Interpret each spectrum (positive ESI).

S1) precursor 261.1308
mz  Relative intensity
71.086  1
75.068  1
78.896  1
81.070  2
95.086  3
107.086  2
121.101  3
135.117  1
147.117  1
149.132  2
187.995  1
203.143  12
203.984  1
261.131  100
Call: Tentative composition C16H21OS+. Elutes at 7.0 min.
Fragment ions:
  71.086: C5H11+
  81.070: C6H9+
  95.086: C7H11+
  107.086: C8H11+
  121.101: C9H13+
  135.117: C10H15+
  147.117: C11H15+
  149.132: C11H17+
  203.143: C14H19O+ (loss of C2H2S)
  261.131: C16H21OS+ precursor

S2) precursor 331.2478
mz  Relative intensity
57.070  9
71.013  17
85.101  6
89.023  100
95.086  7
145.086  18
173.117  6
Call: Ion C18H35O5+, likely [M+H]+ of C18H34O5; structure open. Elutes at 6.4 min.
Fragment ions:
  57.070: C4H9+
  71.013: C3H3O2+
  85.101: C6H13+
  89.023: C3H5O3+
  95.086: C7H11+
  145.086: C7H13O3+
  173.117: C9H17O3+

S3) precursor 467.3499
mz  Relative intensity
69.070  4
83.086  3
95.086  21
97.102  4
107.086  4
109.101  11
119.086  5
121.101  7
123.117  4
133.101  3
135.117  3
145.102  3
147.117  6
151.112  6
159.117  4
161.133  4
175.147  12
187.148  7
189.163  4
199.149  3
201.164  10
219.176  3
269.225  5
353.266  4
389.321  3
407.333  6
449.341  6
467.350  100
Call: The ion is C31H47O3+. Likely class: Prenol lipids. Elutes at 6.8 min.
Fragment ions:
  69.070: C5H9+
  83.086: C6H11+
  95.086: C7H11+
  97.102: C7H13+
  107.086: C8H11+
  109.101: C8H13+
  119.086: C9H11+
  121.101: C9H13+
  123.117: C9H15+
  133.101: C10H13+
  135.117: C10H15+
  145.102: C11H13+
  147.117: C11H15+
  151.112: C10H15O+
  159.117: C12H15+
  161.133: C12H17+
  175.147: C13H19+
  187.148: C14H19+
  189.163: C14H21+
  199.149: C15H19+
  201.164: C15H21+
  389.321: C29H41+ (loss of C2H6O3)
  407.333: C29H43O+ (loss of C2H4O2)
  449.341: C31H45O2+ (loss of H2O)
  467.350: C31H47O3+ precursor

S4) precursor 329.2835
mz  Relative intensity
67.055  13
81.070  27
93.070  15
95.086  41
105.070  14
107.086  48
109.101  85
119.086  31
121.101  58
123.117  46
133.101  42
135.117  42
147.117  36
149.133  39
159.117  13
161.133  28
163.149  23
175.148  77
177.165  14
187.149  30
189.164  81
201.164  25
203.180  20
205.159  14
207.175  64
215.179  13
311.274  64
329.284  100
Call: The ion is C23H37O+. Elutes at 7.2 min.
Fragment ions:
  67.055: C5H7+
  81.070: C6H9+
  93.070: C7H9+
  95.086: C7H11+
  105.070: C8H9+
  107.086: C8H11+
  109.101: C8H13+
  119.086: C9H11+
  121.101: C9H13+
  123.117: C9H15+
  133.101: C10H13+
  135.117: C10H15+
  147.117: C11H15+
  149.133: C11H17+
  159.117: C12H15+
  161.133: C12H17+
  163.149: C12H19+
  175.148: C13H19+
  177.165: C13H21+
  187.149: C14H19+
  189.164: C14H21+
  201.164: C15H21+
  203.180: C15H23+
  205.159: C14H21O+
  207.175: C14H23O+
  215.179: C16H23+
  311.274: C23H35+ (loss of H2O)
  329.284: C23H37O+ precursor

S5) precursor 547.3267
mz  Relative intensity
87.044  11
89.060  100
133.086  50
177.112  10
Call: Level 4: C31H47O8+. Elutes at 5.9 min.
Fragment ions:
  87.044: C4H7O2+

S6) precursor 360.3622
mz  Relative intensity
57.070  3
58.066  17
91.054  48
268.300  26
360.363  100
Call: [M]+ of C25H46N: Cetalkonium, CCCCCCCCCCCCCCCC[N+](C)(C)Cc1ccccc1, or an isomer much like it. Likely class: Benzene and substituted derivatives. Elutes at 6.5 min.
Chance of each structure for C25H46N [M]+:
  Cetalkonium, CCCCCCCCCCCCCCCC[N+](C)(C)Cc1ccccc1, p=97%
  something else, p=3%
Fragment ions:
  57.070: C4H9+
  58.066: C3H8N+
  91.054: C7H7+
  268.300: C18H38N+ (loss of C7H8)
  360.363: C25H46N+ precursor

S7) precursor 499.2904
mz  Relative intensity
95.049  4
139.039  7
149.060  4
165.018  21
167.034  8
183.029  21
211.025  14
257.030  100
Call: Level 4: C26H43O9+. Elutes at 6.9 min.
Fragment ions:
  95.049: C6H7O+
  139.039: C7H7O3+
  149.060: C9H9O2+
  165.018: C8H5O4+
  167.034: C8H7O4+
  183.029: C8H7O5+
  211.025: C9H7O6+
  257.030: C10H9O8+

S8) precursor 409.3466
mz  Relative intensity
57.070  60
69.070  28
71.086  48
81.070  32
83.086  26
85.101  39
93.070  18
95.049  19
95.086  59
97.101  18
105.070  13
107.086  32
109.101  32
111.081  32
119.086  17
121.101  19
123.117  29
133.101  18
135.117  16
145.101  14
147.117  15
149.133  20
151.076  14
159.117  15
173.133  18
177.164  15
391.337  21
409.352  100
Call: Unassigned. Elutes at 6.9 min.

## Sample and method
Species: Homo sapiens
MS platform: Q Exactive
Clinical group: Staphylococcus aureus device infection
Treatment: bacteriophage therapy with antibiotics
Method: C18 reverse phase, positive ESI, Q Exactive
Material: saliva swab
Time: day 1
Extract: methanol-water (4:1)
Title: Bacteriophage
